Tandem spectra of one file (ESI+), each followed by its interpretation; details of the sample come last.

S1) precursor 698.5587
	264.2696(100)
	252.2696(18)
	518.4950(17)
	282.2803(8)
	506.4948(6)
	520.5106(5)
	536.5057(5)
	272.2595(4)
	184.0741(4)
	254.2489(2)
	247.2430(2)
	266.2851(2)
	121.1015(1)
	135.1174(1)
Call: Lipid: HexCer 18:1;O2/16:1 (C40H75NO8, [M+H]+). Retention time: 14.0 min.
Peak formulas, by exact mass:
  536.5057 C34H66NO3+ (C6H10O5 lost)
  520.5106 C34H66NO2+ (C6H10O6 lost)
  518.4950 C34H64NO2+ (C6H12O6 lost)
  506.4948 C33H64NO2+ (C7H12O6 lost)
  282.2803 C18H36NO+
  272.2595 C16H34NO2+
  264.2696 C18H34N+
  252.2696 C17H34N+

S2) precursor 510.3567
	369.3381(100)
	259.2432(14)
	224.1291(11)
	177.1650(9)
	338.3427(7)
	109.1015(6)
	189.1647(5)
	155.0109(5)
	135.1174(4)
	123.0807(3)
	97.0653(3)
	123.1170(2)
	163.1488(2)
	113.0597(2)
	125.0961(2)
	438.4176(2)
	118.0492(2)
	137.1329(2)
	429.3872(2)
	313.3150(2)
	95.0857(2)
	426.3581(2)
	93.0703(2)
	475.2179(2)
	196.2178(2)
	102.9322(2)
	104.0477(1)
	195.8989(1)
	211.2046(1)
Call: Lipid: LPE 20:0 (C25H52NO7P, [M+H]+). Retention time: 11.8 min.
Peak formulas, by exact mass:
  369.3381 C23H45O3+ (C2H8NO4P lost)
  338.3427 C22H44NO+ (C3H9O6P lost)
  259.2432 C19H31+
  224.1291 C12H18NO3+
  189.1647 C14H21+
  177.1650 C13H21+
  155.0109 C3H8O5P+
  135.1174 C10H15+
  109.1015 C8H13+

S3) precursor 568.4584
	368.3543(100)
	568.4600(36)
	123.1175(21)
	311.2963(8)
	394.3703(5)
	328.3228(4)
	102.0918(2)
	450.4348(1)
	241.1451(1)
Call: Ion formula probably C33H62NO6+. (p = 0.85). Retention time: 14.0 min.
Peak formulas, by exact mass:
  568.4600 precursor
  394.3703 C25H48NO2+ (C8H14O4 lost)
  368.3543 C23H46NO2+
  311.2963 C20H39O2+
  123.1175 C9H15+

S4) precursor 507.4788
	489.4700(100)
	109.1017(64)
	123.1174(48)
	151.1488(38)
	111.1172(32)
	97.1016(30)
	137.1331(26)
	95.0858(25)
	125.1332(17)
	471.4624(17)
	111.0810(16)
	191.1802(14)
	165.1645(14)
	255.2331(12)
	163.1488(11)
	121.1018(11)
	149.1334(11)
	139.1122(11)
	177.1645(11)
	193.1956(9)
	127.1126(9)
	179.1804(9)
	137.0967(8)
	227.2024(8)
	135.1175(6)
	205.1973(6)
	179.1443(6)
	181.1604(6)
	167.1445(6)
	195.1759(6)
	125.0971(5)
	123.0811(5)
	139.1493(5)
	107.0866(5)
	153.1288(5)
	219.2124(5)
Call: Composition C33H63O3+; not identified further. (p = 0.98). Retention time: 13.5 min.
Peak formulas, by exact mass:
  489.4700 C33H61O2+ (H2O lost)
  255.2331 C16H31O2+
  227.2024 C14H27O2+
  219.2124 C16H27+
  195.1759 C13H23O+
  193.1956 C14H25+
  191.1802 C14H23+
  181.1604 C12H21O+
  179.1804 C13H23+
  179.1443 C12H19O+
  177.1645 C13H21+
  167.1445 C11H19O+
  165.1645 C12H21+
  163.1488 C12H19+
  153.1288 C10H17O+
  151.1488 C11H19+
  149.1334 C11H17+
  139.1493 C10H19+
  139.1122 C9H15O+
  137.1331 C10H17+
  137.0967 C9H13O+
  135.1175 C10H15+
  127.1126 C8H15O+
  125.1332 C9H17+
  125.0971 C8H13O+
  123.1174 C9H15+
  123.0811 C8H11O+
  121.1018 C9H13+
  111.1172 C8H15+
  111.0810 C7H11O+
  109.1017 C8H13+
  107.0866 C8H11+
  97.1016 C7H13+
  95.0858 C7H11+

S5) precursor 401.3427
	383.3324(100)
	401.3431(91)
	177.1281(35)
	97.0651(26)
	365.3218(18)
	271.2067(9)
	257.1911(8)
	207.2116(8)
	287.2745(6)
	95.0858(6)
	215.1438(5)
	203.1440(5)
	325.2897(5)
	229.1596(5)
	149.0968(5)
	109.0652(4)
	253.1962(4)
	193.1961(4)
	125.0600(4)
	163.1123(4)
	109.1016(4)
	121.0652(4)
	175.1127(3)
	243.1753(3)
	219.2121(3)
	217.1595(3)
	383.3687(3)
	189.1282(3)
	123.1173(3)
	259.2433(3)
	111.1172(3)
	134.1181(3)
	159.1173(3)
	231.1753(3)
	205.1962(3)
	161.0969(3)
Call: [M+H]+ of C27H44O2. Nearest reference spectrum 7-alpha-hydroxy-4-cholesten-3-one, CC(C)CCCC(C)C1CCC2C3C(O)CC4=CC(=O)CCC4(C)C3CCC12C; the fit is partial, so an isomer is as likely. The spectrum does not separate it from 7alpha-Hydroxy-4-cholesten-3-one (CC(C)CCCC(C)C1CCC2C3C(O)C=C4CC(=O)CCC4(C)C3CCC12C). Compound class: Lipids and lipid-like molecules > Steroids and steroid derivatives. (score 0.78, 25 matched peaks). Retention time: 11.7 min.
Peak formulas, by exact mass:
  401.3431 precursor
  383.3324 C27H43O+ (H2O lost)
  365.3218 C27H41+ (2 H2O lost)
  325.2897 C24H37+ (C3H8O2 lost)
  287.2745 C21H35+ (C6H10O2 lost)
  271.2067 C19H27O+ (C8H18O lost)
  257.1911 C18H25O+ (C9H20O lost)
  229.1596 C16H21O+ (C11H24O lost)
  217.1595 C15H21O+ (C12H24O lost)
  207.2116 C15H27+ (C12H18O2 lost)
  205.1962 C15H25+ (C12H20O2 lost)
  203.1440 C14H19O+ (C13H26O lost)
  193.1961 C14H25+
  189.1282 C13H17O+
  177.1281 C12H17O+
  175.1127 C12H15O+
  163.1123 C11H15O+
  149.0968 C10H13O+
  125.0600 C7H9O2+
  123.1173 C9H15+
  121.0652 C8H9O+
  111.1172 C8H15+
  109.1016 C8H13+
  97.0651 C6H9O+
  95.0858 C7H11+

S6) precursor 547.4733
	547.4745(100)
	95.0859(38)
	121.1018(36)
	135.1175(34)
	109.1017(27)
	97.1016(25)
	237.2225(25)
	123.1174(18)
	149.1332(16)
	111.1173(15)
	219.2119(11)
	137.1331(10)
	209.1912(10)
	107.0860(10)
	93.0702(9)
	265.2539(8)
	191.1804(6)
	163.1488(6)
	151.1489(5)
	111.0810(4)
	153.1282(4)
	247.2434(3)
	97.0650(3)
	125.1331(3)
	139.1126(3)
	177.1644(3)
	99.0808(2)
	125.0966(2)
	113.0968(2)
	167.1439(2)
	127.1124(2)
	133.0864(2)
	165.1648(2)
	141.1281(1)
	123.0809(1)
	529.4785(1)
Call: Likely formula C35H64O5 ([M+H-H2O]+, ion C35H63O4+). Likely class: Glycerolipids. (p = 0.92). Retention time: 13.1 min.
Peak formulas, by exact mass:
  547.4745 precursor
  265.2539 C18H33O+
  247.2434 C18H31+
  237.2225 C16H29O+
  219.2119 C16H27+
  209.1912 C14H25O+
  191.1804 C14H23+
  177.1644 C13H21+
  167.1439 C11H19O+
  165.1648 C12H21+
  163.1488 C12H19+
  153.1282 C10H17O+
  151.1489 C11H19+
  149.1332 C11H17+
  139.1126 C9H15O+
  137.1331 C10H17+
  135.1175 C10H15+
  127.1124 C8H15O+
  125.1331 C9H17+
  125.0966 C8H13O+
  123.1174 C9H15+
  121.1018 C9H13+
  113.0968 C7H13O+
  111.1173 C8H15+
  111.0810 C7H11O+
  109.1017 C8H13+
  107.0860 C8H11+
  99.0808 C6H11O+
  97.1016 C7H13+
  97.0650 C6H9O+
  95.0859 C7H11+
  93.0702 C7H9+

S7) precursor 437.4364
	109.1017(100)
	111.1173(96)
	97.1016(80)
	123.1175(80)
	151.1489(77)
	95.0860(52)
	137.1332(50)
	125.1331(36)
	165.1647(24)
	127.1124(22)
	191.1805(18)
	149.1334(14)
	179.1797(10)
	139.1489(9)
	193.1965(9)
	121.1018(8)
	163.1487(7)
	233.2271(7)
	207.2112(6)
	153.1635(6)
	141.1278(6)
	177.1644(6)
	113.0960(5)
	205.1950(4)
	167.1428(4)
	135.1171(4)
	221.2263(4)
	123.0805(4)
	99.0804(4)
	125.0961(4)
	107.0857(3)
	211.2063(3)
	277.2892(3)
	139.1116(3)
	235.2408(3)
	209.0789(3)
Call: Composition C29H57O2+; not identified further. (p = 0.96). Retention time: 13.8 min.
Peak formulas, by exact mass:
  233.2271 C17H29+
  207.2112 C15H27+
  205.1950 C15H25+
  193.1965 C14H25+
  191.1805 C14H23+
  179.1797 C13H23+
  177.1644 C13H21+
  167.1428 C11H19O+
  165.1647 C12H21+
  163.1487 C12H19+
  153.1635 C11H21+
  151.1489 C11H19+
  149.1334 C11H17+
  141.1278 C9H17O+
  139.1489 C10H19+
  137.1332 C10H17+
  135.1171 C10H15+
  127.1124 C8H15O+
  125.1331 C9H17+
  123.1175 C9H15+
  123.0805 C8H11O+
  121.1018 C9H13+
  113.0960 C7H13O+
  111.1173 C8H15+
  109.1017 C8H13+
  97.1016 C7H13+
  95.0860 C7H11+

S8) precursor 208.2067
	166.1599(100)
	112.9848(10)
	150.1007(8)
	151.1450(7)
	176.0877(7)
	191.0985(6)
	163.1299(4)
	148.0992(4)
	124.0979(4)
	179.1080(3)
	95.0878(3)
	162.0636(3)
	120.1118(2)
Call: Composition C14H26N+; not identified further. (p = 0.97). Retention time: 11.6 min.
Structure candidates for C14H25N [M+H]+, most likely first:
  C=CCC1CCC(CC)C2CCCCN12 24%
  1-(4-tert-butylcyclohexen-1-yl)pyrrolidine, CC(C)(C)C1CC=C(N2CCCC2)CC1 4%
  not listed 72%
Peak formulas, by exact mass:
  166.1599 C11H20N+ (C3H6 lost)

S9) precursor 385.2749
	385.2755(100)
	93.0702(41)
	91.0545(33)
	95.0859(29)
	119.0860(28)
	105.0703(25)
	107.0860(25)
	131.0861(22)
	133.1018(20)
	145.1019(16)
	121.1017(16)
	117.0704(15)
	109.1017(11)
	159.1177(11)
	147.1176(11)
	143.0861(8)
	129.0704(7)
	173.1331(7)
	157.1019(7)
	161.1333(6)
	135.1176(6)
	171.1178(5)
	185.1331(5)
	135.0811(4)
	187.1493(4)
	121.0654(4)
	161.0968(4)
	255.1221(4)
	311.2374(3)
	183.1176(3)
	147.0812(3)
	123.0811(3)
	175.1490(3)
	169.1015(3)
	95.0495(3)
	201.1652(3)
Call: Composition C25H37O3+; not identified further. (p = 1.00). Retention time: 13.8 min.
Peak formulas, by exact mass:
  385.2755 precursor
  311.2374 C22H31O+ (C3H6O2 lost)
  201.1652 C15H21+ (C10H16O3 lost)
  187.1493 C14H19+ (C11H18O3 lost)
  185.1331 C14H17+
  183.1176 C14H15+
  175.1490 C13H19+
  173.1331 C13H17+
  171.1178 C13H15+
  169.1015 C13H13+
  161.1333 C12H17+
  161.0968 C11H13O+
  159.1177 C12H15+
  157.1019 C12H13+
  147.1176 C11H15+
  147.0812 C10H11O+
  145.1019 C11H13+
  143.0861 C11H11+
  135.1176 C10H15+
  135.0811 C9H11O+
  133.1018 C10H13+
  131.0861 C10H11+
  129.0704 C10H9+
  123.0811 C8H11O+
  121.1017 C9H13+
  121.0654 C8H9O+
  119.0860 C9H11+
  117.0704 C9H9+
  109.1017 C8H13+
  107.0860 C8H11+
  105.0703 C8H9+
  95.0859 C7H11+
  95.0495 C6H7O+
  93.0702 C7H9+
  91.0545 C7H7+

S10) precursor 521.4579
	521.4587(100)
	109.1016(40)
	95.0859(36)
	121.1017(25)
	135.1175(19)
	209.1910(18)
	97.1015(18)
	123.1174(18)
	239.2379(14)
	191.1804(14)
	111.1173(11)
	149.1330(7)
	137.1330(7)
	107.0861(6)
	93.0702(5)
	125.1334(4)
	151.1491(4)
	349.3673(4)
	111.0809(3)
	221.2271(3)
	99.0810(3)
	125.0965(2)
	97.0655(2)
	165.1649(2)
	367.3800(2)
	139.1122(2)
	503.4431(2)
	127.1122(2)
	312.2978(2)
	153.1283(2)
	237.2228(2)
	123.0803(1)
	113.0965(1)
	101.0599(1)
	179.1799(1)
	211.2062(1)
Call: Composition C33H61O4+; not identified further. Likely class: Glycerolipids. (p = 1.00). Retention time: 12.9 min.
Peak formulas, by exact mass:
  521.4587 precursor
  239.2379 C16H31O+
  221.2271 C16H29+
  209.1910 C14H25O+
  191.1804 C14H23+
  165.1649 C12H21+
  153.1283 C10H17O+
  151.1491 C11H19+
  149.1330 C11H17+
  139.1122 C9H15O+
  137.1330 C10H17+
  135.1175 C10H15+
  127.1122 C8H15O+
  125.1334 C9H17+
  125.0965 C8H13O+
  123.1174 C9H15+
  121.1017 C9H13+
  111.1173 C8H15+
  111.0809 C7H11O+
  109.1016 C8H13+
  107.0861 C8H11+
  99.0810 C6H11O+
  97.1015 C7H13+
  97.0655 C6H9O+
  95.0859 C7H11+
  93.0702 C7H9+

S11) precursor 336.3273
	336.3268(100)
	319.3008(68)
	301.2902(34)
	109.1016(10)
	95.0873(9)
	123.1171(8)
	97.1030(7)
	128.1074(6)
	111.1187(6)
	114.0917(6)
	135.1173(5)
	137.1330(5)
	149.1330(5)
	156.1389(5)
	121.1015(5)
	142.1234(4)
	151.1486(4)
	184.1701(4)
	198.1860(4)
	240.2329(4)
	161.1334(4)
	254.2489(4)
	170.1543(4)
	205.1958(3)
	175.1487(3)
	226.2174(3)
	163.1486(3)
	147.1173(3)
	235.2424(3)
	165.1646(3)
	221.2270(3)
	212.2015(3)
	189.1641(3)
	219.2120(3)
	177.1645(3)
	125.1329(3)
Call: Composition C22H42NO+; not identified further. (p = 0.99). Retention time: 12.3 min.
Peak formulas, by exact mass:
  336.3268 precursor
  319.3008 C22H39O+ (NH3 lost)
  301.2902 C22H37+ (H2O + NH3 lost)
  254.2489 C16H32NO+ (C6H10 lost)
  240.2329 C15H30NO+ (C7H12 lost)
  235.2424 C17H31+ (C5H11NO lost)
  226.2174 C14H28NO+ (C8H14 lost)
  221.2270 C16H29+ (C6H13NO lost)
  219.2120 C16H27+ (C6H15NO lost)
  212.2015 C13H26NO+ (C9H16 lost)
  205.1958 C15H25+ (C7H17NO lost)
  198.1860 C12H24NO+ (C10H18 lost)
  184.1701 C11H22NO+ (C11H20 lost)
  177.1645 C13H21+ (C9H21NO lost)
  175.1487 C13H19+ (C9H23NO lost)
  170.1543 C10H20NO+ (C12H22 lost)
  165.1646 C12H21+ (C10H21NO lost)
  163.1486 C12H19+ (C10H23NO lost)
  161.1334 C12H17+ (C10H25NO lost)
  156.1389 C9H18NO+ (C13H24 lost)
  151.1486 C11H19+ (C11H23NO lost)
  149.1330 C11H17+ (C11H25NO lost)
  147.1173 C11H15+ (C11H27NO lost)
  142.1234 C8H16NO+ (C14H26 lost)
  137.1330 C10H17+ (C12H25NO lost)
  135.1173 C10H15+
  128.1074 C7H14NO+
  125.1329 C9H17+
  123.1171 C9H15+
  121.1015 C9H13+
  114.0917 C6H12NO+
  109.1016 C8H13+

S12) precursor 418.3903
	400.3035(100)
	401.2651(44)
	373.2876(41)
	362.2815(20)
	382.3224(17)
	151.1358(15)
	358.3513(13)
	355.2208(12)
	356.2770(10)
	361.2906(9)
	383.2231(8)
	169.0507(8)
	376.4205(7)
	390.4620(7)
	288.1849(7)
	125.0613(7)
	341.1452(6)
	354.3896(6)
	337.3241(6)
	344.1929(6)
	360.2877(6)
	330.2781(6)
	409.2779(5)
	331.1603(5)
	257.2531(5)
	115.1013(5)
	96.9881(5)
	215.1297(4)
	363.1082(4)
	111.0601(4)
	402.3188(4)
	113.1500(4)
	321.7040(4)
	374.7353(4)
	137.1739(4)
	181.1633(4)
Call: No annotation. Retention time: 12.9 min.

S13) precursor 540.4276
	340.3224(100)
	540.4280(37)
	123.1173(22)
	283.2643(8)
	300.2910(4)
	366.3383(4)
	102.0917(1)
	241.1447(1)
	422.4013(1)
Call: Composition C31H58NO6+; not identified further. Likely class: Fatty Acyls. (p = 0.99). Retention time: 11.5 min.
Peak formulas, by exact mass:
  540.4280 precursor
  366.3383 C23H44NO2+ (C8H14O4 lost)
  340.3224 C21H42NO2+
  300.2910 C18H38NO2+
  283.2643 C18H35O2+
  123.1173 C9H15+

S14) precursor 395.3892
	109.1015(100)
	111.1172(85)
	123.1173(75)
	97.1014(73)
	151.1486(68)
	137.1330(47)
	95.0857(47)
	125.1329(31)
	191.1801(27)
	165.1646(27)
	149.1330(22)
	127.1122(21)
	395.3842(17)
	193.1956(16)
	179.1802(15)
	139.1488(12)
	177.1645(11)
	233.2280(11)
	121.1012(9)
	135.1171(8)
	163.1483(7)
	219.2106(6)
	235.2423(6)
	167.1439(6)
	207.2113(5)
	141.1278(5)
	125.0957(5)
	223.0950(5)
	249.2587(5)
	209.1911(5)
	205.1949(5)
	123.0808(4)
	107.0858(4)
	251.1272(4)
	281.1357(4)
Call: Likely formula C26H50O2 ([M+H]+, ion C26H51O2+). (p = 0.80). Retention time: 10.9 min.
Peak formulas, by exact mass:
  249.2587 C18H33+ (C8H18O2 lost)
  235.2423 C17H31+ (C9H20O2 lost)
  209.1911 C14H25O+ (C12H26O lost)
  207.2113 C15H27+ (C11H24O2 lost)
  193.1956 C14H25+
  191.1801 C14H23+
  179.1802 C13H23+
  177.1645 C13H21+
  167.1439 C11H19O+
  165.1646 C12H21+
  163.1483 C12H19+
  151.1486 C11H19+
  149.1330 C11H17+
  141.1278 C9H17O+
  139.1488 C10H19+
  137.1330 C10H17+
  135.1171 C10H15+
  127.1122 C8H15O+
  125.1329 C9H17+
  125.0957 C8H13O+
  123.1173 C9H15+
  123.0808 C8H11O+
  121.1012 C9H13+
  111.1172 C8H15+
  109.1015 C8H13+
  107.0858 C8H11+
  97.1014 C7H13+
  95.0857 C7H11+

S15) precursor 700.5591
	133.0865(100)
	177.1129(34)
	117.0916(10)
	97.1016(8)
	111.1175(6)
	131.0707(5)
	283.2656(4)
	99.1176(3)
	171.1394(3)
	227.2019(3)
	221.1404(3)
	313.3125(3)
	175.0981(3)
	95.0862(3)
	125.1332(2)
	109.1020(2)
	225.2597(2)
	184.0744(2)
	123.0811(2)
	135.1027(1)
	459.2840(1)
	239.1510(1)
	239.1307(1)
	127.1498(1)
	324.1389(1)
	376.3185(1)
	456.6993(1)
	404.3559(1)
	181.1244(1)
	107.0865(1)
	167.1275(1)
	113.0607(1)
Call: Likely formula C36H74O11 ([M+NH4]+, ion C36H78NO11+). Likely class: Organooxygen compounds. (p = 0.98). Retention time: 10.3 min.
Structure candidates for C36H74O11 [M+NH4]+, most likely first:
  CCCCCCCCCCCCCCCCOCCOCCOCCOCCOCCOCCOCCOCCOCCOCCO 50%
  not listed 50%
Peak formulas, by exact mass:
  177.1129 C8H17O4+
  133.0865 C6H13O3+
  131.0707 C6H11O3+
  117.0916 C6H13O2+
  111.1175 C8H15+
  97.1016 C7H13+

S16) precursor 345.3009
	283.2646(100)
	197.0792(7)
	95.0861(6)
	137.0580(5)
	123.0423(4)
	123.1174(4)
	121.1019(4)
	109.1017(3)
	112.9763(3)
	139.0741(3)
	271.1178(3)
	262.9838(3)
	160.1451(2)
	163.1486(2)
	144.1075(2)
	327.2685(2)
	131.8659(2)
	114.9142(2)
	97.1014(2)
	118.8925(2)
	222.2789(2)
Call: Likely formula C20H40O4 ([M+H]+, ion C20H41O4+). (p = 0.91). Retention time: 10.5 min.
Peak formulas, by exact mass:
  283.2646 C18H35O2+ (C2H6O2 lost)
  95.0861 C7H11+

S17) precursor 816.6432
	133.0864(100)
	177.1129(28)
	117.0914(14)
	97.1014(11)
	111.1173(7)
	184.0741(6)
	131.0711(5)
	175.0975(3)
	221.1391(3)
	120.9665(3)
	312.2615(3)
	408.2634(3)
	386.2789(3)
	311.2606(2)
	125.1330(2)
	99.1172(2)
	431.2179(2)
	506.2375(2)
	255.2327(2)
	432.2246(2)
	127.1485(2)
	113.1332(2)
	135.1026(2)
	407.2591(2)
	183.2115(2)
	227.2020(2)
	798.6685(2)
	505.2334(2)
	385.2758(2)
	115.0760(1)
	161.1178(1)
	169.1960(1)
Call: Likely formula C42H86O13 ([M+NH4]+, ion C42H90NO13+). Likely class: Organooxygen compounds. (p = 0.92). Retention time: 11.9 min.
Structure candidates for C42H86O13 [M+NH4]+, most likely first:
  CCCCCCCCCCCCCCCCCCOCCOCCOCCOCCOCCOCCOCCOCCOCCOCCOCCOCCO 49%
  not listed 51%
Peak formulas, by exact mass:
  177.1129 C8H17O4+
  133.0864 C6H13O3+
  131.0711 C6H11O3+
  117.0914 C6H13O2+
  111.1173 C8H15+
  97.1014 C7H13+

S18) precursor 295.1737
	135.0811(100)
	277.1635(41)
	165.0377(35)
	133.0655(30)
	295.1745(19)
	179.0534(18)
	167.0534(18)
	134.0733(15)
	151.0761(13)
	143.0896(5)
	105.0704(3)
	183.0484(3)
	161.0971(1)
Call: Ion formula probably C17H27O2S+. (p = 0.79). Retention time: 11.5 min.
Peak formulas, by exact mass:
  295.1745 precursor
  277.1635 C17H25OS+ (H2O lost)
  179.0534 C10H11OS+ (C7H16O lost)
  167.0534 C9H11OS+ (C8H16O lost)
  165.0377 C9H9OS+ (C8H18O lost)
  151.0761 C9H11O2+ (C8H16S lost)
  143.0896 C8H15S+ (C9H12O2 lost)
  135.0811 C9H11O+ (C8H16OS lost)
  134.0733 C9H10O+•
  133.0655 C9H9O+ (C8H18OS lost)

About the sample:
Source: Homo sapiens
Instrument: LTQ Orbitrap Velos
Study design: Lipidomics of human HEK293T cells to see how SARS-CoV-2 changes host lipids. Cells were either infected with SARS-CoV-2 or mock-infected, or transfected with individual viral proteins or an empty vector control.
Material: cells
Strain: HEK293T-ACE2
Time: 24 h
Treatment: mock infection
Project: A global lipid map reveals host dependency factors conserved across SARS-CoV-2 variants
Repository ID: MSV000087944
